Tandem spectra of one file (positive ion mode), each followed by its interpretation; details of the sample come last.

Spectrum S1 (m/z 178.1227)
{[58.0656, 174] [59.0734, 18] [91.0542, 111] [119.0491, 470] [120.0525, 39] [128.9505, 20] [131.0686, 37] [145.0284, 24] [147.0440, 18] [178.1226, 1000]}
The ion is C11H16NO+. Estimated probability 1.00. Elutes at 2.7 min.
Peaks: 58.0656 C3H8N+ (loss of C8H8O); 91.0542 C7H7+ (loss of C4H9NO); 119.0491 C8H7O+ (loss of C3H9N); 178.1226 C11H16NO+ (precursor)
Ranked candidates for C11H16NO [M]+: (3-formylphenyl)methyl-trimethylazanium, C[N+](C)(C)Cc1cccc(C=O)c1: 0.34; (2-formylphenyl)methyl-trimethylazanium, C[N+](C)(C)Cc1ccccc1C=O: 0.27; trimethyl(phenacyl)azanium, C[N+](C)(C)CC(=O)c1ccccc1: 0.16; (4-formylphenyl)methyl-trimethylazanium, C[N+](C)(C)Cc1ccc(C=O)cc1: 0.04; none of these: 0.19

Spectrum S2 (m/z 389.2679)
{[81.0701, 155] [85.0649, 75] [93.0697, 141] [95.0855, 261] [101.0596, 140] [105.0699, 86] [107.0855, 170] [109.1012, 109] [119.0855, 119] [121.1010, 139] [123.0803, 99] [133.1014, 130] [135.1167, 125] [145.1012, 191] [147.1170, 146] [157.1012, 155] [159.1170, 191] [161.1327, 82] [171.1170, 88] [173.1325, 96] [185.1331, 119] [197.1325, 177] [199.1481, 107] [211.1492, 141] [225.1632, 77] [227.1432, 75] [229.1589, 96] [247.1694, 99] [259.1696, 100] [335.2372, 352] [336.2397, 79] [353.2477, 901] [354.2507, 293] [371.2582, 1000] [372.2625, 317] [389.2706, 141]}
The ion is C24H37O4+. Class: Steroids and steroid derivatives. Estimated probability 0.99. Elutes at 3.6 min.
Peaks: 81.0701 C6H9+; 85.0649 C5H9O+; 93.0697 C7H9+; 95.0855 C7H11+; 101.0596 C5H9O2+; 105.0699 C8H9+; 107.0855 C8H11+; 109.1012 C8H13+; 119.0855 C9H11+; 121.1010 C9H13+; 123.0803 C8H11O+; 133.1014 C10H13+; 135.1167 C10H15+; 145.1012 C11H13+; 147.1170 C11H15+; 157.1012 C12H13+; 159.1170 C12H15+; 161.1327 C12H17+; 171.1170 C13H15+; 173.1325 C13H17+; 185.1331 C14H17+; 197.1325 C15H17+ (loss of C9H20O4); 199.1481 C15H19+ (loss of C9H18O4); 211.1492 C16H19+ (loss of C8H18O4); 225.1632 C17H21+ (loss of C7H16O4); 227.1432 C16H19O+ (loss of C8H18O3); 229.1589 C16H21O+ (loss of C8H16O3); 247.1694 C16H23O2+ (loss of C8H14O2); 259.1696 C17H23O2+ (loss of C7H14O2); 335.2372 C24H31O+ (loss of 3 H2O); 353.2477 C24H33O2+ (loss of 2 H2O); 371.2582 C24H35O3+ (loss of H2O); 389.2706 C24H37O4+ (precursor)

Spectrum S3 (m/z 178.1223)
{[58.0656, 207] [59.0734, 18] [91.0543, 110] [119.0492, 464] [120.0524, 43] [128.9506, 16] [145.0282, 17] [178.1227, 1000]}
The ion is C11H16NO+. Class: Benzene and substituted derivatives. Estimated probability 1.00. Elutes at 3.0 min.
Peaks: 58.0656 C3H8N+ (loss of C8H8O); 91.0543 C7H7+ (loss of C4H9NO); 119.0492 C8H7O+ (loss of C3H9N); 178.1227 C11H16NO+ (precursor)
Ranked candidates for C11H16NO [M]+: (3-formylphenyl)methyl-trimethylazanium, C[N+](C)(C)Cc1cccc(C=O)c1: 0.34; (2-formylphenyl)methyl-trimethylazanium, C[N+](C)(C)Cc1ccccc1C=O: 0.27; trimethyl(phenacyl)azanium, C[N+](C)(C)CC(=O)c1ccccc1: 0.16; (4-formylphenyl)methyl-trimethylazanium, C[N+](C)(C)Cc1ccc(C=O)cc1: 0.04; none of these: 0.19

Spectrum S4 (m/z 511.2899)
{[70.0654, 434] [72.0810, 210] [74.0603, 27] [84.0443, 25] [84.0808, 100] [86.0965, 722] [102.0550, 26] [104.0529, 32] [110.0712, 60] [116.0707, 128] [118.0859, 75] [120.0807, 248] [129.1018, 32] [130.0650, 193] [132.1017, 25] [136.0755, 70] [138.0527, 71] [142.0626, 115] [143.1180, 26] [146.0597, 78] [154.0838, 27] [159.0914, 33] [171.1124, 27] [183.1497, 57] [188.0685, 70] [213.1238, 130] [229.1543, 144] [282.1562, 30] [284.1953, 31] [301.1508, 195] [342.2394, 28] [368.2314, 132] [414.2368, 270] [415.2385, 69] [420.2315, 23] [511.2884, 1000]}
Likely formula C26H40N4O5 ([M+Na]+, ion C26H40N4NaO5+). Class: Polypeptides. Estimated probability 0.92. Elutes at 2.9 min.
Peaks: 70.0654 C4H8N+; 72.0810 C4H10N+; 84.0808 C5H10N+; 86.0965 C5H12N+; 110.0712 C5H8N3+; 116.0707 C5H10NO2+; 118.0859 C5H12NO2+; 129.1018 C6H13N2O+; 130.0650 C9H8N+; 136.0755 C8H10NO+; 138.0527 C5H9NNaO2+; 142.0626 C8H9NNa+; 146.0597 C9H8NO+; 159.0914 C10H11N2+; 183.1497 C10H19N2O+; 188.0685 C9H11NNaO2+; 229.1543 C11H21N2O3+; 282.1562 C15H21N3NaO+; 511.2884 C26H40N4NaO5+ (precursor)

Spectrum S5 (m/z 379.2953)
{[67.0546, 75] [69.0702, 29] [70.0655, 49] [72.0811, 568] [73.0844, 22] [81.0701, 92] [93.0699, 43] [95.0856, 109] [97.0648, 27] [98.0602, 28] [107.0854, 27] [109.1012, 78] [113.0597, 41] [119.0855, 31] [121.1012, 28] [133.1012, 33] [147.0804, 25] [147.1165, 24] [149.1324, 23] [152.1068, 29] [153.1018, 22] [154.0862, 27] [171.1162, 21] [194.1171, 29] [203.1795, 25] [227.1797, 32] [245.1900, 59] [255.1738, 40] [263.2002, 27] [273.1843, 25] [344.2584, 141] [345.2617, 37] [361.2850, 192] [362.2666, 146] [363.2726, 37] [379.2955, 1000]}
Likely formula C22H38N2O3 ([M+H]+, ion C22H39N2O3+). Estimated probability 0.84. Elutes at 3.8 min.
Peaks: 67.0546 C5H7+; 69.0702 C5H9+; 70.0655 C4H8N+; 72.0811 C4H10N+; 81.0701 C6H9+; 93.0699 C7H9+; 95.0856 C7H11+; 97.0648 C6H9O+; 98.0602 C5H8NO+; 107.0854 C8H11+; 109.1012 C8H13+; 113.0597 C6H9O2+; 119.0855 C9H11+; 121.1012 C9H13+; 133.1012 C10H13+; 147.0804 C10H11O+; 147.1165 C11H15+; 152.1068 C9H14NO+; 154.0862 C8H12NO2+; 194.1171 C11H16NO2+ (loss of C11H23NO); 203.1795 C15H23+ (loss of C7H16N2O3); 245.1900 C17H25O+ (loss of C5H14N2O2); 263.2002 C17H27O2+ (loss of C5H12N2O); 344.2584 C22H34NO2+ (loss of H2O + NH3); 361.2850 C22H37N2O2+ (loss of H2O); 362.2666 C22H36NO3+ (loss of NH3); 379.2955 C22H39N2O3+ (precursor)

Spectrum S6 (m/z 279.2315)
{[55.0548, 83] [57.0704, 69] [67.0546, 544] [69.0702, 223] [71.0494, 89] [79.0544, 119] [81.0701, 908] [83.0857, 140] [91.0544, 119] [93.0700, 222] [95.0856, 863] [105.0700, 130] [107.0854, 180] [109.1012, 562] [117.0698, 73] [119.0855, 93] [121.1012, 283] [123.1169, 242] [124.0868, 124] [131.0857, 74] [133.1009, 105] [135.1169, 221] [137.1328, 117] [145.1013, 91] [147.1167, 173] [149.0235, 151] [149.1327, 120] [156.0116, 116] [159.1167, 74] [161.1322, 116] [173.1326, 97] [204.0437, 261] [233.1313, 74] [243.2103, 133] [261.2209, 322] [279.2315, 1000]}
The ion is C18H31O2+. Class: Fatty Acyls. Estimated probability 1.00. Elutes at 3.7 min.
Peaks: 55.0548 C4H7+; 57.0704 C4H9+; 67.0546 C5H7+; 69.0702 C5H9+; 71.0494 C4H7O+; 79.0544 C6H7+; 81.0701 C6H9+ (loss of C12H22O2); 83.0857 C6H11+ (loss of C12H20O2); 91.0544 C7H7+ (loss of C11H24O2); 93.0700 C7H9+ (loss of C11H22O2); 95.0856 C7H11+ (loss of C11H20O2); 105.0700 C8H9+ (loss of C10H22O2); 107.0854 C8H11+ (loss of C10H20O2); 109.1012 C8H13+ (loss of C10H18O2); 117.0698 C9H9+ (loss of C9H22O2); 119.0855 C9H11+ (loss of C9H20O2); 121.1012 C9H13+ (loss of C9H18O2); 123.1169 C9H15+ (loss of C9H16O2); 131.0857 C10H11+ (loss of C8H20O2); 133.1009 C10H13+ (loss of C8H18O2); 135.1169 C10H15+ (loss of C8H16O2); 137.1328 C10H17+ (loss of C8H14O2); 145.1013 C11H13+ (loss of C7H18O2); 147.1167 C11H15+ (loss of C7H16O2); 149.1327 C11H17+ (loss of C7H14O2); 161.1322 C12H17+ (loss of C6H14O2); 243.2103 C18H27+ (loss of 2 H2O); 261.2209 C18H29O+ (loss of H2O); 279.2315 C18H31O2+ (precursor)

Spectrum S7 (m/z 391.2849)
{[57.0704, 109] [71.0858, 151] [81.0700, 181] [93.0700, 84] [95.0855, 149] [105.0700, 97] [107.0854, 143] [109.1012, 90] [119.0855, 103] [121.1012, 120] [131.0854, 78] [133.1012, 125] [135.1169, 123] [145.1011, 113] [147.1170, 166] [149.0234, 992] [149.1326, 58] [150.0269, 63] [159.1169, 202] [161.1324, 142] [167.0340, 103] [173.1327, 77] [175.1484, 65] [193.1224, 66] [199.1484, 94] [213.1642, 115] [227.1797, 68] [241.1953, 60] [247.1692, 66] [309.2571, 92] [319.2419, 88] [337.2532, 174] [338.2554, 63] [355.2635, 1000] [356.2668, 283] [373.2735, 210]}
The ion is C24H39O4+. Class: Steroids and steroid derivatives. Estimated probability 1.00. Elutes at 3.8 min.
Peaks: 57.0704 C4H9+; 71.0858 C5H11+; 81.0700 C6H9+; 93.0700 C7H9+; 95.0855 C7H11+; 105.0700 C8H9+; 107.0854 C8H11+; 109.1012 C8H13+; 119.0855 C9H11+; 121.1012 C9H13+; 131.0854 C10H11+; 133.1012 C10H13+; 135.1169 C10H15+; 145.1011 C11H13+; 147.1170 C11H15+; 149.0234 C8H5O3+; 149.1326 C11H17+; 159.1169 C12H15+; 161.1324 C12H17+; 167.0340 C8H7O4+; 173.1327 C13H17+; 175.1484 C13H19+; 193.1224 C12H17O2+ (loss of C12H22O2); 199.1484 C15H19+ (loss of C9H20O4); 213.1642 C16H21+ (loss of C8H18O4); 227.1797 C17H23+ (loss of C7H16O4); 241.1953 C18H25+ (loss of C6H14O4); 247.1692 C16H23O2+ (loss of C8H16O2); 309.2571 C23H33+ (loss of CH6O4); 319.2419 C24H31+ (loss of H8O4); 337.2532 C24H33O+ (loss of 3 H2O); 355.2635 C24H35O2+ (loss of 2 H2O); 373.2735 C24H37O3+ (loss of H2O)

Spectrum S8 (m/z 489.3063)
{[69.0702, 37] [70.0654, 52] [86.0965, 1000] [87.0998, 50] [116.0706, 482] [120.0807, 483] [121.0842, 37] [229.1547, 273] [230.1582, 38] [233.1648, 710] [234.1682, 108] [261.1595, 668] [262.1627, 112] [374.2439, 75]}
Likely formula C26H40N4O5 ([M+H]+, ion C26H41N4O5+). Class: Polypeptides. Estimated probability 0.99. Elutes at 3.2 min.
Peaks: 70.0654 C4H8N+; 86.0965 C5H12N+; 116.0706 C5H10NO2+; 229.1547 C11H21N2O3+; 233.1648 C14H21N2O+; 261.1595 C15H21N2O2+; 374.2439 C21H32N3O3+ (loss of C5H9NO2)
Ranked candidates for C26H40N4O5 [M+H]+: CCC(C)C(N)C(=O)NC(Cc1ccccc1)C(=O)NC(C(=O)N1CCCC1C(=O)O)C(C)CC (in silico): 0.09; CCC(C)C(N)C(=O)NC(Cc1ccccc1)C(=O)NC(CC(C)C)C(=O)N1CCCC1C(=O)O (in silico): 0.03; CCC(C)C(NC(=O)C(Cc1ccccc1)NC(=O)C(N)CC(C)C)C(=O)N1CCCC1C(=O)O (in silico): 0.03; none of these: 0.85

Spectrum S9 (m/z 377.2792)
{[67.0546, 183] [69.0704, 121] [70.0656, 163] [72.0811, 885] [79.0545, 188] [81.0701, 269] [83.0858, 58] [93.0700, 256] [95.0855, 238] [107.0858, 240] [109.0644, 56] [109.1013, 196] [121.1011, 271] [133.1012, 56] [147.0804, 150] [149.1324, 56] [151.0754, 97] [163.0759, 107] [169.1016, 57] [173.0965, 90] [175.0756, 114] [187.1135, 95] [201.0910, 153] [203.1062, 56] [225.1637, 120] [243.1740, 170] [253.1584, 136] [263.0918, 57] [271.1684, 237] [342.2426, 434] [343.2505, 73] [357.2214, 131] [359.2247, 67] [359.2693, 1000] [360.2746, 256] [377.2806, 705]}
The ion is C22H37N2O3+. Estimated probability 0.99. Elutes at 3.7 min.
Peaks: 67.0546 C5H7+; 69.0704 C5H9+; 70.0656 C4H8N+; 72.0811 C4H10N+; 79.0545 C6H7+; 81.0701 C6H9+; 83.0858 C6H11+; 93.0700 C7H9+; 95.0855 C7H11+; 107.0858 C8H11+; 109.0644 C7H9O+; 109.1013 C8H13+; 121.1011 C9H13+; 133.1012 C10H13+; 147.0804 C10H11O+; 149.1324 C11H17+; 151.0754 C9H11O2+; 163.0759 C10H11O2+; 169.1016 C13H13+; 173.0965 C12H13O+; 175.0756 C11H11O2+; 201.0910 C13H13O2+ (loss of C9H24N2O); 203.1062 C13H15O2+ (loss of C9H22N2O); 243.1740 C17H23O+ (loss of C5H14N2O2); 342.2426 C22H32NO2+ (loss of H2O + NH3); 359.2693 C22H35N2O2+ (loss of H2O); 377.2806 C22H37N2O3+ (precursor)

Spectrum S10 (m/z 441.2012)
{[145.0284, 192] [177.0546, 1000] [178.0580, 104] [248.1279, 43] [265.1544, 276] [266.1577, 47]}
Putatively Diferuloyl putrescine (C24H28N2O6, [M+H]+): COc1cc(C=CC(=O)NCCCCNC(=O)C=Cc2ccc(O)c(OC)c2)ccc1O. Class: Benzenoids / Phenols. Elutes at 3.3 min.
Peaks: 145.0284 C9H5O2+; 177.0546 C10H9O3+ feruloyl acylium; 248.1279 C14H18NO3+ (piece *CCCCNC(=O)C=Cc1ccc(O)c(OC)c1); 265.1544 C14H21N2O3+ (piece *NCCCCNC(=O)C=Cc1ccc(O)c(OC)c1)

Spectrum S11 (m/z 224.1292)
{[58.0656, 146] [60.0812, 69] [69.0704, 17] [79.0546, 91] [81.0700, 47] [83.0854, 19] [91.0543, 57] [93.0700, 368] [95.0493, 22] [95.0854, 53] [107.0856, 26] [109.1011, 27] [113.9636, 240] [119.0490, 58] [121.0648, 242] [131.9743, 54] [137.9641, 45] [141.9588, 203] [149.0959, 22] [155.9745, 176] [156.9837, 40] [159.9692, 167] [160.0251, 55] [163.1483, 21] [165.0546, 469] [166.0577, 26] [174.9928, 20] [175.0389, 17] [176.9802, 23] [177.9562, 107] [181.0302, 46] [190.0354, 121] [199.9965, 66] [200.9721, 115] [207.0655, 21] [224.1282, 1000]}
The ion is C12H18NO3+. Estimated probability 1.00. Elutes at 3.3 min.
Peaks: 58.0656 C3H8N+ (loss of C9H10O3); 60.0812 C3H10N+ (loss of C9H8O3); 79.0546 C6H7+ (loss of C6H11NO3); 81.0700 C6H9+ (loss of C6H9NO3); 83.0854 C6H11+ (loss of C6H7NO3); 91.0543 C7H7+ (loss of C5H11NO3); 93.0700 C7H9+ (loss of C5H9NO3); 95.0493 C6H7O+ (loss of C6H11NO2); 95.0854 C7H11+ (loss of C5H7NO3); 107.0856 C8H11+ (loss of C4H7NO3); 109.1011 C8H13+ (loss of C4H5NO3); 119.0490 C8H7O+ (loss of C4H11NO2); 121.0648 C8H9O+ (loss of C4H9NO2); 149.0959 C10H13O+ (loss of C2H5NO2); 165.0546 C9H9O3+ (loss of C3H9N); 224.1282 C12H18NO3+ (precursor)

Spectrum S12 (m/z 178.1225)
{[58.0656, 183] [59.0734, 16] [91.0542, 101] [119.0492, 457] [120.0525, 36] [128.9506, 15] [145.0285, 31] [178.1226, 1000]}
The ion is C11H16NO+. Class: Benzene and substituted derivatives. Estimated probability 1.00. Elutes at 3.2 min.
Peaks: 58.0656 C3H8N+ (loss of C8H8O); 91.0542 C7H7+ (loss of C4H9NO); 119.0492 C8H7O+ (loss of C3H9N); 178.1226 C11H16NO+ (precursor)
Ranked candidates for C11H16NO [M]+: (3-formylphenyl)methyl-trimethylazanium, C[N+](C)(C)Cc1cccc(C=O)c1: 0.34; (2-formylphenyl)methyl-trimethylazanium, C[N+](C)(C)Cc1ccccc1C=O: 0.27; trimethyl(phenacyl)azanium, C[N+](C)(C)CC(=O)c1ccccc1: 0.16; (4-formylphenyl)methyl-trimethylazanium, C[N+](C)(C)Cc1ccc(C=O)cc1: 0.04; none of these: 0.19

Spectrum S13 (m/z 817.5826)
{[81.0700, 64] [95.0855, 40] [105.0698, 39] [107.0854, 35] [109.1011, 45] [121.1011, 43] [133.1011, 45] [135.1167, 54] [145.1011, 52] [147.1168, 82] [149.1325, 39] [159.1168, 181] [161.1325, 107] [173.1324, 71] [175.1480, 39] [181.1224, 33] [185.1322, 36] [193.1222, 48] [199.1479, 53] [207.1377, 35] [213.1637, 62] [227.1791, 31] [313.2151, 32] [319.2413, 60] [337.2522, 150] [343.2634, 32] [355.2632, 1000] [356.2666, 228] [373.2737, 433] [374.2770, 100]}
The ion is C48H81O10+. Class: Steroids and steroid derivatives. Estimated probability 1.00. Elutes at 3.9 min.
Peaks: 81.0700 C6H9+; 95.0855 C7H11+; 109.1011 C8H13+; 121.1011 C9H13+; 133.1011 C10H13+; 135.1167 C10H15+; 145.1011 C11H13+; 147.1168 C11H15+; 159.1168 C12H15+; 161.1325 C12H17+; 173.1324 C13H17+; 193.1222 C12H17O2+; 199.1479 C15H19+; 213.1637 C16H21+; 319.2413 C24H31+; 337.2522 C24H33O+; 355.2632 C24H35O2+; 373.2737 C24H37O3+
Ranked candidates for C24H40O5 [2M+H]+: Muricholic acid, CC(CCC(=O)O)C1CCC2C3C(O)C(O)C4CC(O)CCC4(C)C3CCC12C: 0.30; none of these: 0.70

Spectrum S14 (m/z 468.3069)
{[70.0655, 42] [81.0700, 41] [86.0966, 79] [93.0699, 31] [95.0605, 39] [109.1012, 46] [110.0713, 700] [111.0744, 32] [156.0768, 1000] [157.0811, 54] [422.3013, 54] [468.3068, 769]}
Likely formula C24H41N3O6 ([M+H]+, ion C24H42N3O6+). Class: Carboxylic acids and derivatives. Estimated probability 0.93. Elutes at 3.1 min.
Peaks: 70.0655 C4H8N+; 81.0700 C6H9+; 86.0966 C5H12N+; 109.1012 C8H13+; 110.0713 C5H8N3+; 156.0768 C6H10N3O2+; 422.3013 C23H40N3O4+ (loss of CH2O2); 468.3068 C24H42N3O6+ (precursor)

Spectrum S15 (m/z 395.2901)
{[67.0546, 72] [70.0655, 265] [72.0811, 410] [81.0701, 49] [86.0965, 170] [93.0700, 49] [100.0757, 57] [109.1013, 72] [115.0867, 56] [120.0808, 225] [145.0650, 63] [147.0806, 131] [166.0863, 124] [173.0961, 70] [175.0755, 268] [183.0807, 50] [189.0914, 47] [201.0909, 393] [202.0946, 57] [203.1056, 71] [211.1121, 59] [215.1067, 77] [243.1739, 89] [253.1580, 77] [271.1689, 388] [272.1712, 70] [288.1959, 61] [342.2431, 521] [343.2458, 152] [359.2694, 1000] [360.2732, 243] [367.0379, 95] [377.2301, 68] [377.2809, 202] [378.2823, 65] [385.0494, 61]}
Likely formula C22H38N2O4 ([M+H]+, ion C22H39N2O4+). Estimated probability 0.92. Elutes at 3.1 min.
Peaks: 67.0546 C5H7+; 70.0655 C4H8N+; 72.0811 C4H10N+; 81.0701 C6H9+; 86.0965 C5H12N+; 93.0700 C7H9+; 100.0757 C5H10NO+; 109.1013 C8H13+; 115.0867 C5H11N2O+; 145.0650 C10H9O+; 147.0806 C10H11O+; 166.0863 C9H12NO2+; 173.0961 C12H13O+; 175.0755 C11H11O2+; 183.0807 C13H11O+; 189.0914 C12H13O2+; 201.0909 C13H13O2+ (loss of C9H26N2O2); 203.1056 C13H15O2+ (loss of C9H24N2O2); 211.1121 C15H15O+ (loss of C7H24N2O3); 215.1067 C14H15O2+ (loss of C8H24N2O2); 342.2431 C22H32NO2+ (loss of 2 H2O + NH3); 359.2694 C22H35N2O2+ (loss of 2 H2O); 377.2809 C22H37N2O3+ (loss of H2O)

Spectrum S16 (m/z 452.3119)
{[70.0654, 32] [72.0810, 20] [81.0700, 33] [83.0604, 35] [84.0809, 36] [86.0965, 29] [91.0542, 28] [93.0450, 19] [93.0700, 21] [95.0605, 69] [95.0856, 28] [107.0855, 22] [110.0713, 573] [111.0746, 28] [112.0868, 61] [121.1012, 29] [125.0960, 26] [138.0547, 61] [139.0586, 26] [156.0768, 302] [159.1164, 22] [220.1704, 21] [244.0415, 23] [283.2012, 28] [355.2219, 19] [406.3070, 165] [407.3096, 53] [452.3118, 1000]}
Likely formula C24H41N3O5 ([M+H]+, ion C24H42N3O5+). Class: Carboxylic acids and derivatives. Estimated probability 0.91. Elutes at 3.5 min.
Peaks: 70.0654 C4H8N+; 81.0700 C6H9+; 83.0604 C4H7N2+; 84.0809 C5H10N+; 86.0965 C5H12N+; 91.0542 C7H7+; 95.0605 C5H7N2+; 95.0856 C7H11+; 110.0713 C5H8N3+; 112.0868 C5H10N3+; 121.1012 C9H13+; 125.0960 C8H13O+; 138.0547 C7H8NO2+; 156.0768 C6H10N3O2+; 283.2012 C15H27N2O3+ (loss of C9H15NO2); 406.3070 C23H40N3O3+ (loss of CH2O2); 452.3118 C24H42N3O5+ (precursor)
Ranked candidates for C24H41N3O5 [M+H]+: O=C(O)CCCCCCCCCCCCCCCCC(=O)NC(Cc1cnc[nH]1)C(=O)O (in silico): 0.12; O=C(CCCCCCCC1OC1CCCCCCCCO)NC(Cc1cnc[nH]1)C(=O)O (in silico): 0.04; none of these: 0.84

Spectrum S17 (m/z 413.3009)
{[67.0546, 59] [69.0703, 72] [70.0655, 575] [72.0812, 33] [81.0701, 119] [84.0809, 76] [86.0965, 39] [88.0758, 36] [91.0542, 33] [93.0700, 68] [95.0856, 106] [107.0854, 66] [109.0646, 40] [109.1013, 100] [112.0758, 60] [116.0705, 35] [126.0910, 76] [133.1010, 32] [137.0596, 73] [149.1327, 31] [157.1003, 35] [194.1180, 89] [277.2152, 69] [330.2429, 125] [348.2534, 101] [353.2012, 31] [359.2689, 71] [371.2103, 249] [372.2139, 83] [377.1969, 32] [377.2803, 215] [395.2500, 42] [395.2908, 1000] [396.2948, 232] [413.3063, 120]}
The ion is C22H41N2O5+. This ion alone may not settle the call. Estimated probability 0.91. Elutes at 3.7 min.
Peaks: 67.0546 C5H7+; 69.0703 C5H9+; 70.0655 C4H8N+; 81.0701 C6H9+; 84.0809 C5H10N+; 93.0700 C7H9+; 95.0856 C7H11+; 107.0854 C8H11+; 109.1013 C8H13+; 112.0758 C6H10NO+; 126.0910 C7H12NO+; 137.0596 C8H9O2+; 194.1180 C11H16NO2+; 277.2152 C18H29O2+ (loss of C4H12N2O3); 330.2429 C21H32NO2+ (loss of CH9NO3); 348.2534 C21H34NO3+ (loss of CH7NO2); 359.2689 C22H35N2O2+ (loss of 3 H2O); 377.2803 C22H37N2O3+ (loss of 2 H2O); 395.2908 C22H39N2O4+ (loss of H2O)

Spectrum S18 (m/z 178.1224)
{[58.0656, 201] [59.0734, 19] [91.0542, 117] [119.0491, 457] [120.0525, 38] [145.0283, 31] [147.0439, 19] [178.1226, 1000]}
The ion is C11H16NO+. Class: Benzene and substituted derivatives. Estimated probability 1.00. Elutes at 3.7 min.
Peaks: 58.0656 C3H8N+ (loss of C8H8O); 91.0542 C7H7+ (loss of C4H9NO); 119.0491 C8H7O+ (loss of C3H9N); 178.1226 C11H16NO+ (precursor)
Ranked candidates for C11H16NO [M]+: (3-formylphenyl)methyl-trimethylazanium, C[N+](C)(C)Cc1cccc(C=O)c1: 0.34; (2-formylphenyl)methyl-trimethylazanium, C[N+](C)(C)Cc1ccccc1C=O: 0.27; trimethyl(phenacyl)azanium, C[N+](C)(C)CC(=O)c1ccccc1: 0.16; (4-formylphenyl)methyl-trimethylazanium, C[N+](C)(C)Cc1ccc(C=O)cc1: 0.04; none of these: 0.19

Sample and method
Organism: Mus musculus
Mass spectrometer: Q Exactive
Method: C18 UHPLC, Q Exactive, positive mode
Material: feces
Strain: C57BL/6N
Dataset: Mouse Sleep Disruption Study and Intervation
Tags: Sleep Disruption
